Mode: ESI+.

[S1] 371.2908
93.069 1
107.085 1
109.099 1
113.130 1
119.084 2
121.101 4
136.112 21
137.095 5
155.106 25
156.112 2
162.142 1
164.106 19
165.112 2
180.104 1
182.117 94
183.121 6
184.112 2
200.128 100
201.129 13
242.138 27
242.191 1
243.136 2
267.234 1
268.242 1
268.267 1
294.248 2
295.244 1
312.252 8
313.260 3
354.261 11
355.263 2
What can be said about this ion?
Composition C20H39N2O4+; not identified further. Class: Fatty Acyls. (p = 1.00). Elutes at 6.7 min.
Assigned peaks: 354.261 = C20H36NO4+ (NH3 lost); 312.252 = C18H34NO3+ (C2H5NO lost); 242.138 = C12H20NO4+ (C8H19N lost); 200.128 = C10H18NO3+ (C10H21NO lost); 182.117 = C10H16NO2+ (C10H23NO2 lost); 164.106 = C10H14NO+; 155.106 = C9H15O2+; 137.095 = C9H13O+; 136.112 = C9H14N+

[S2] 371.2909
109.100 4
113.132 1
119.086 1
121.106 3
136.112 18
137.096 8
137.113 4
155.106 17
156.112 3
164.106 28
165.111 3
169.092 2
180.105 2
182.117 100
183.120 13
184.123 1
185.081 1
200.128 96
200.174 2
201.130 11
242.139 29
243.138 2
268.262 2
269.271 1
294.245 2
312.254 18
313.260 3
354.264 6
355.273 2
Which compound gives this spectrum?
Composition C20H39N2O4+; not identified further. Class: Fatty Acyls. (p = 1.00). Elutes at 6.7 min.
Assigned peaks: 354.264 = C20H36NO4+ (NH3 lost); 312.254 = C18H34NO3+ (C2H5NO lost); 242.139 = C12H20NO4+ (C8H19N lost); 200.128 = C10H18NO3+ (C10H21NO lost); 182.117 = C10H16NO2+ (C10H23NO2 lost); 164.106 = C10H14NO+; 155.106 = C9H15O2+; 137.096 = C9H13O+; 136.112 = C9H14N+

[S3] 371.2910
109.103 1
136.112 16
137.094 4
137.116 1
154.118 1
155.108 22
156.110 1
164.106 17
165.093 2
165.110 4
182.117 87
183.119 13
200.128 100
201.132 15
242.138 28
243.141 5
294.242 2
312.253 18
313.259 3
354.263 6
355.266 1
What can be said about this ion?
Composition C20H39N2O4+; not identified further. (p = 1.00). Elutes at 6.7 min.
Assigned peaks: 354.263 = C20H36NO4+ (NH3 lost); 312.253 = C18H34NO3+ (C2H5NO lost); 242.138 = C12H20NO4+ (C8H19N lost); 200.128 = C10H18NO3+ (C10H21NO lost); 182.117 = C10H16NO2+ (C10H23NO2 lost); 164.106 = C10H14NO+; 155.108 = C9H15O2+; 137.094 = C9H13O+; 136.112 = C9H14N+

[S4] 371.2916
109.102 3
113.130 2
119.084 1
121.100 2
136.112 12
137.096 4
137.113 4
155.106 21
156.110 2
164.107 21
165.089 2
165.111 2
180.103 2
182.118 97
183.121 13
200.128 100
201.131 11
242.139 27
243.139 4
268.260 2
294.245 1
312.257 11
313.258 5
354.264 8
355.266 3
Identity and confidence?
Composition C20H39N2O4+; not identified further. Class: Fatty Acyls. (p = 1.00). Elutes at 6.7 min.
Assigned peaks: 354.264 = C20H36NO4+ (NH3 lost); 242.139 = C12H20NO4+ (C8H19N lost); 200.128 = C10H18NO3+ (C10H21NO lost); 182.118 = C10H16NO2+ (C10H23NO2 lost); 164.107 = C10H14NO+; 155.106 = C9H15O2+; 137.096 = C9H13O+; 136.112 = C9H14N+

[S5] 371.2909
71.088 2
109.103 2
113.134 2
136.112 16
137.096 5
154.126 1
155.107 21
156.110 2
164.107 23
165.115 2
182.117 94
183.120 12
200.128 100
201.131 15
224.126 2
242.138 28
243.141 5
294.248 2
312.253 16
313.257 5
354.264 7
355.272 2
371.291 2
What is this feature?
Composition C20H39N2O4+; not identified further. (p = 1.00). Elutes at 6.7 min.
Assigned peaks: 371.291 = C20H39N2O4+ precursor; 354.264 = C20H36NO4+ (NH3 lost); 312.253 = C18H34NO3+ (C2H5NO lost); 242.138 = C12H20NO4+ (C8H19N lost); 200.128 = C10H18NO3+ (C10H21NO lost); 182.117 = C10H16NO2+ (C10H23NO2 lost); 164.107 = C10H14NO+; 155.107 = C9H15O2+; 137.096 = C9H13O+; 136.112 = C9H14N+

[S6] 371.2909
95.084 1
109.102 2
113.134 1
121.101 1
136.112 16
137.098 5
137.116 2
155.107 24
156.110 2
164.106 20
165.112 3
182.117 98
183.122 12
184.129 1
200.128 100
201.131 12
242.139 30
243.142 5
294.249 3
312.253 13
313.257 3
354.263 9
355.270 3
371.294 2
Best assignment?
Composition C20H39N2O4+; not identified further. Class: Fatty Acyls. (p = 1.00). Elutes at 6.7 min.
Assigned peaks: 371.294 = C20H39N2O4+ precursor; 354.263 = C20H36NO4+ (NH3 lost); 312.253 = C18H34NO3+ (C2H5NO lost); 242.139 = C12H20NO4+ (C8H19N lost); 200.128 = C10H18NO3+ (C10H21NO lost); 182.117 = C10H16NO2+ (C10H23NO2 lost); 164.106 = C10H14NO+; 155.107 = C9H15O2+; 136.112 = C9H14N+

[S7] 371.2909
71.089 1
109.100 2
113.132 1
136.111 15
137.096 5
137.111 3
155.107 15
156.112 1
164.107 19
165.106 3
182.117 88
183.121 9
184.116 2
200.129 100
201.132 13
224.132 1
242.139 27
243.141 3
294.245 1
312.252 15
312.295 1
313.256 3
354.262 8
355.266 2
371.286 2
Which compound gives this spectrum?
Composition C20H39N2O4+; not identified further. Class: Fatty Acyls. (p = 1.00). Elutes at 6.7 min.
Assigned peaks: 371.286 = C20H39N2O4+ precursor; 354.262 = C20H36NO4+ (NH3 lost); 312.252 = C18H34NO3+ (C2H5NO lost); 242.139 = C12H20NO4+ (C8H19N lost); 200.129 = C10H18NO3+ (C10H21NO lost); 182.117 = C10H16NO2+ (C10H23NO2 lost); 164.107 = C10H14NO+; 155.107 = C9H15O2+; 137.096 = C9H13O+; 136.111 = C9H14N+

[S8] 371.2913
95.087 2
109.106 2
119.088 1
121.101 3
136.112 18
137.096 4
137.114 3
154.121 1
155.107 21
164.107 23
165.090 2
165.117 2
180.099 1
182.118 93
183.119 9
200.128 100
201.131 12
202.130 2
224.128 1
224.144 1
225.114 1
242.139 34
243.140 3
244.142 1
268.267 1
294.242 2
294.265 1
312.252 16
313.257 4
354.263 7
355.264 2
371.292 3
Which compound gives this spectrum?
Composition C20H39N2O4+; not identified further. Class: Fatty Acyls. (p = 1.00). Elutes at 6.7 min.
Assigned peaks: 371.292 = C20H39N2O4+ precursor; 354.263 = C20H36NO4+ (NH3 lost); 312.252 = C18H34NO3+ (C2H5NO lost); 242.139 = C12H20NO4+ (C8H19N lost); 200.128 = C10H18NO3+ (C10H21NO lost); 182.118 = C10H16NO2+ (C10H23NO2 lost); 164.107 = C10H14NO+; 155.107 = C9H15O2+; 137.096 = C9H13O+; 136.112 = C9H14N+

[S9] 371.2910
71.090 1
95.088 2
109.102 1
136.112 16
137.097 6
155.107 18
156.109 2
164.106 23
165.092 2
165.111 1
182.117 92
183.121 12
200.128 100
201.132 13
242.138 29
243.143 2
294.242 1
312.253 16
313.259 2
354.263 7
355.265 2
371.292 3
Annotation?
Composition C20H39N2O4+; not identified further. Class: Fatty Acyls. (p = 1.00). Elutes at 6.7 min.
Assigned peaks: 371.292 = C20H39N2O4+ precursor; 354.263 = C20H36NO4+ (NH3 lost); 312.253 = C18H34NO3+ (C2H5NO lost); 242.138 = C12H20NO4+ (C8H19N lost); 200.128 = C10H18NO3+ (C10H21NO lost); 182.117 = C10H16NO2+ (C10H23NO2 lost); 164.106 = C10H14NO+; 155.107 = C9H15O2+; 137.097 = C9H13O+; 136.112 = C9H14N+

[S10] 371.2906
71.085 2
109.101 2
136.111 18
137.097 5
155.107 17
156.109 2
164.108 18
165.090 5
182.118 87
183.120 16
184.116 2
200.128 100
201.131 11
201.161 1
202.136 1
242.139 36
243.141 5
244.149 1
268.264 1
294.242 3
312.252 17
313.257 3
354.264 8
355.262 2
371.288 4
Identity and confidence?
Composition C20H39N2O4+; not identified further. Class: Fatty Acyls. (p = 1.00). Elutes at 6.8 min.
Assigned peaks: 371.288 = C20H39N2O4+ precursor; 354.264 = C20H36NO4+ (NH3 lost); 312.252 = C18H34NO3+ (C2H5NO lost); 242.139 = C12H20NO4+ (C8H19N lost); 200.128 = C10H18NO3+ (C10H21NO lost); 182.118 = C10H16NO2+ (C10H23NO2 lost); 165.090 = C10H13O2+; 164.108 = C10H14NO+; 155.107 = C9H15O2+; 137.097 = C9H13O+; 136.111 = C9H14N+

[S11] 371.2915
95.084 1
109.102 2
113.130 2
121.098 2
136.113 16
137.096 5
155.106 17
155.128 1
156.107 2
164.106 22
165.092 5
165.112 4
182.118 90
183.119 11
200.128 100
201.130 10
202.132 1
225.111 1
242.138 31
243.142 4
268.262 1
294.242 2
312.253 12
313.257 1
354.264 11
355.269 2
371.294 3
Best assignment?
Composition C20H39N2O4+; not identified further. Class: Fatty Acyls. (p = 1.00). Elutes at 6.8 min.
Assigned peaks: 371.294 = C20H39N2O4+ precursor; 354.264 = C20H36NO4+ (NH3 lost); 312.253 = C18H34NO3+ (C2H5NO lost); 242.138 = C12H20NO4+ (C8H19N lost); 200.128 = C10H18NO3+ (C10H21NO lost); 182.118 = C10H16NO2+ (C10H23NO2 lost); 165.092 = C10H13O2+; 164.106 = C10H14NO+; 155.106 = C9H15O2+; 137.096 = C9H13O+; 136.113 = C9H14N+

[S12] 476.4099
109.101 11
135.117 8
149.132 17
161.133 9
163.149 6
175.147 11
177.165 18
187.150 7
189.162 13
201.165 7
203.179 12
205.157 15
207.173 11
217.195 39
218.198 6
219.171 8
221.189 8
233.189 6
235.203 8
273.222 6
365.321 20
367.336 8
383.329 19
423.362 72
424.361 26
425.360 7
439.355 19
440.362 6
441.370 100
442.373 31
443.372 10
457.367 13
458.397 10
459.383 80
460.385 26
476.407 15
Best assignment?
Composition C30H54NO3+; not identified further. (p = 1.00). Elutes at 6.8 min.
Assigned peaks: 476.407 = C30H54NO3+ precursor; 459.383 = C30H51O3+ (NH3 lost); 458.397 = C30H52NO2+ (H2O lost); 441.370 = C30H49O2+ (H2O + NH3 lost); 424.361 = C29H46NO+ (CH8O2 lost); 423.362 = C30H47O+ (2 H2O + NH3 lost); 383.329 = C27H43O+ (C3H11NO2 lost); 367.336 = C27H43+ (C3H11NO3 lost); 365.321 = C27H41+ (C3H13NO3 lost); 273.222 = C19H29O+; 235.203 = C16H27O+; 233.189 = C16H25O+; 221.189 = C15H25O+; 217.195 = C16H25+; 207.173 = C14H23O+; 205.157 = C14H21O+; 201.165 = C15H21+; 187.150 = C14H19+; 175.147 = C13H19+; 161.133 = C12H17+; 109.101 = C8H13+

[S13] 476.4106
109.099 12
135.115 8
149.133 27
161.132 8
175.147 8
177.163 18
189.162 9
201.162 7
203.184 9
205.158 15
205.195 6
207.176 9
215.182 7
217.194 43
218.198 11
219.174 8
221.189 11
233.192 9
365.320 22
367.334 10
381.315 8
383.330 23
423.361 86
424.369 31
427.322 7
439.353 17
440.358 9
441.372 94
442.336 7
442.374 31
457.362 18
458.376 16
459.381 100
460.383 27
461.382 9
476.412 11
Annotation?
Likely formula C30H50O3 ([M+NH4]+, ion C30H54NO3+). (p = 0.97). Elutes at 6.8 min.
Assigned peaks: 476.412 = C30H54NO3+ precursor; 459.381 = C30H51O3+ (NH3 lost); 441.372 = C30H49O2+ (H2O + NH3 lost); 423.361 = C30H47O+ (2 H2O + NH3 lost); 383.330 = C27H43O+ (C3H11NO2 lost); 381.315 = C27H41O+ (C3H13NO2 lost); 367.334 = C27H43+ (C3H11NO3 lost); 365.320 = C27H41+ (C3H13NO3 lost); 233.192 = C16H25O+; 221.189 = C15H25O+; 219.174 = C15H23O+; 217.194 = C16H25+; 207.176 = C14H23O+; 205.195 = C15H25+; 205.158 = C14H21O+; 201.162 = C15H21+; 175.147 = C13H19+; 161.132 = C12H17+; 109.099 = C8H13+

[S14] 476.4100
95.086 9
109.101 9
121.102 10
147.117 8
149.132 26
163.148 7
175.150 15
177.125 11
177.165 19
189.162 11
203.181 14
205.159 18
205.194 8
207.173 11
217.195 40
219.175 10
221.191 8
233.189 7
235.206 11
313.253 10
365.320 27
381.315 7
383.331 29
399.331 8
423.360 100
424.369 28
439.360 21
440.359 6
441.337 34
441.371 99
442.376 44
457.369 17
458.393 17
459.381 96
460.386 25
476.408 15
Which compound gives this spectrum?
Composition C30H54NO3+; not identified further. (p = 1.00). Elutes at 6.8 min.
Assigned peaks: 476.408 = C30H54NO3+ precursor; 459.381 = C30H51O3+ (NH3 lost); 441.371 = C30H49O2+ (H2O + NH3 lost); 423.360 = C30H47O+ (2 H2O + NH3 lost); 383.331 = C27H43O+ (C3H11NO2 lost); 381.315 = C27H41O+ (C3H13NO2 lost); 365.320 = C27H41+ (C3H13NO3 lost); 235.206 = C16H27O+; 233.189 = C16H25O+; 221.191 = C15H25O+; 219.175 = C15H23O+; 217.195 = C16H25+; 207.173 = C14H23O+; 205.194 = C15H25+; 205.159 = C14H21O+; 177.125 = C12H17O+; 175.150 = C13H19+; 147.117 = C11H15+; 109.101 = C8H13+; 95.086 = C7H11+

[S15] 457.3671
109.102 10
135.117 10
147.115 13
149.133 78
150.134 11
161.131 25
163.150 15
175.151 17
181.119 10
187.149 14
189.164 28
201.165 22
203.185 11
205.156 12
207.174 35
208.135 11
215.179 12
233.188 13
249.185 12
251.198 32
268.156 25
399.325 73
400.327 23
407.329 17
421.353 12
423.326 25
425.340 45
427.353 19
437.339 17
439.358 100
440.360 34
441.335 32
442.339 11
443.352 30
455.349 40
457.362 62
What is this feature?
Composition C30H49O3+; not identified further. (p = 1.00). Elutes at 6.9 min.
Assigned peaks: 457.362 = C30H49O3+ precursor; 443.352 = C29H47O3+ (CH2 lost); 441.335 = C29H45O3+ (CH4 lost); 439.358 = C30H47O2+ (H2O lost); 427.353 = C29H47O2+ (CH2O lost); 425.340 = C29H45O2+ (CH4O lost); 423.326 = C29H43O2+ (CH6O lost); 407.329 = C29H43O+ (CH6O2 lost); 399.325 = C27H43O2+ (C3H6O lost); 251.198 = C16H27O2+; 249.185 = C16H25O2+; 233.188 = C16H25O+; 215.179 = C16H23+; 207.174 = C14H23O+; 205.156 = C14H21O+; 201.165 = C15H21+; 187.149 = C14H19+; 161.131 = C12H17+; 147.115 = C11H15+; 109.102 = C8H13+

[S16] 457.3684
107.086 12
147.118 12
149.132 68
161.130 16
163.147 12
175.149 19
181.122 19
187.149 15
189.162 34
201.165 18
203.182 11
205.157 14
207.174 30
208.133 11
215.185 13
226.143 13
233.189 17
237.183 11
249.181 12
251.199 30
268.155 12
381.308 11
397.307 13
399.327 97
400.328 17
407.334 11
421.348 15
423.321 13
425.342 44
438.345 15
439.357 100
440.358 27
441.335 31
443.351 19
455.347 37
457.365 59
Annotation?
Composition C30H49O3+; not identified further. (p = 1.00). Elutes at 6.9 min.
Assigned peaks: 457.365 = C30H49O3+ precursor; 443.351 = C29H47O3+ (CH2 lost); 441.335 = C29H45O3+ (CH4 lost); 439.357 = C30H47O2+ (H2O lost); 425.342 = C29H45O2+ (CH4O lost); 423.321 = C29H43O2+ (CH6O lost); 421.348 = C30H45O+ (2 H2O lost); 407.334 = C29H43O+ (CH6O2 lost); 399.327 = C27H43O2+ (C3H6O lost); 397.307 = C27H41O2+ (C3H8O lost); 251.199 = C16H27O2+; 237.183 = C15H25O2+; 233.189 = C16H25O+; 207.174 = C14H23O+; 205.157 = C14H21O+; 201.165 = C15H21+; 187.149 = C14H19+; 181.122 = C11H17O2+; 175.149 = C13H19+; 161.130 = C12H17+; 147.118 = C11H15+; 107.086 = C8H11+

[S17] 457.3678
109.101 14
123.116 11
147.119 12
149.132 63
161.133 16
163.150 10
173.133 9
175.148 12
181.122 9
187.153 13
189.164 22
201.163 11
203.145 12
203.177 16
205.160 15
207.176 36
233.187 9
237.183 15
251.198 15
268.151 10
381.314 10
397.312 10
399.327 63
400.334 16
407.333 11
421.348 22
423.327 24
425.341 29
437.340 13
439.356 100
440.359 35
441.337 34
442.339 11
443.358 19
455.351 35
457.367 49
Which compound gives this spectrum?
Composition C30H49O3+; not identified further. (p = 1.00). Elutes at 6.9 min.
Assigned peaks: 457.367 = C30H49O3+ precursor; 441.337 = C29H45O3+ (CH4 lost); 439.356 = C30H47O2+ (H2O lost); 425.341 = C29H45O2+ (CH4O lost); 423.327 = C29H43O2+ (CH6O lost); 421.348 = C30H45O+ (2 H2O lost); 407.333 = C29H43O+ (CH6O2 lost); 399.327 = C27H43O2+ (C3H6O lost); 397.312 = C27H41O2+ (C3H8O lost); 381.314 = C27H41O+ (C3H8O2 lost); 251.198 = C16H27O2+; 237.183 = C15H25O2+; 207.176 = C14H23O+; 205.160 = C14H21O+; 203.145 = C14H19O+; 201.163 = C15H21+; 181.122 = C11H17O2+; 175.148 = C13H19+; 173.133 = C13H17+; 161.133 = C12H17+; 109.101 = C8H13+

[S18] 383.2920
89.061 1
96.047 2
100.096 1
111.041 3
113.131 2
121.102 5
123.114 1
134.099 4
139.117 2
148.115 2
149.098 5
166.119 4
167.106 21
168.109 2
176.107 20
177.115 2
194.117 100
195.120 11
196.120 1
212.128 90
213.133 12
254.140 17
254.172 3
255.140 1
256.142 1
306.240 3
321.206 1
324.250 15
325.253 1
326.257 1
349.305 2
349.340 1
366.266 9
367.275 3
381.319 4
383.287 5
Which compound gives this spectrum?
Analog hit: a known compound | CC(=O)OCCc1ccc(OCC(O)CNC(C)(C)C)cc1 | [M+NH4]+ | delta +56.0626 | +C4H8. Ion C21H39N2O4+, neutral C21H35NO4. The formula is firmer than the structure. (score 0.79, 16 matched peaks). Elutes at 7.3 min.
Assigned peaks: 383.287 = C21H39N2O4+ precursor; 366.266 = C21H36NO4+ (NH3 lost); 324.250 = C19H34NO3+ (C2H5NO lost); 306.240 = C19H32NO2+ (C2H7NO2 lost); 212.128 = C11H18NO3+ (C10H21NO lost); 194.117 = C11H16NO2+ (C10H23NO2 lost); 176.107 = C11H14NO+; 167.106 = C10H15O2+; 113.131 = C8H17+

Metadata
Source: Euphorbia platyclada
Mass spectrometer: Maxis II q-TOF
Preparation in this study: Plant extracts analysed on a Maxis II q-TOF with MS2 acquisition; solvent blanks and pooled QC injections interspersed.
Material: stem
Title: Various plant parts
Tags: Euphorbia, LC-MS
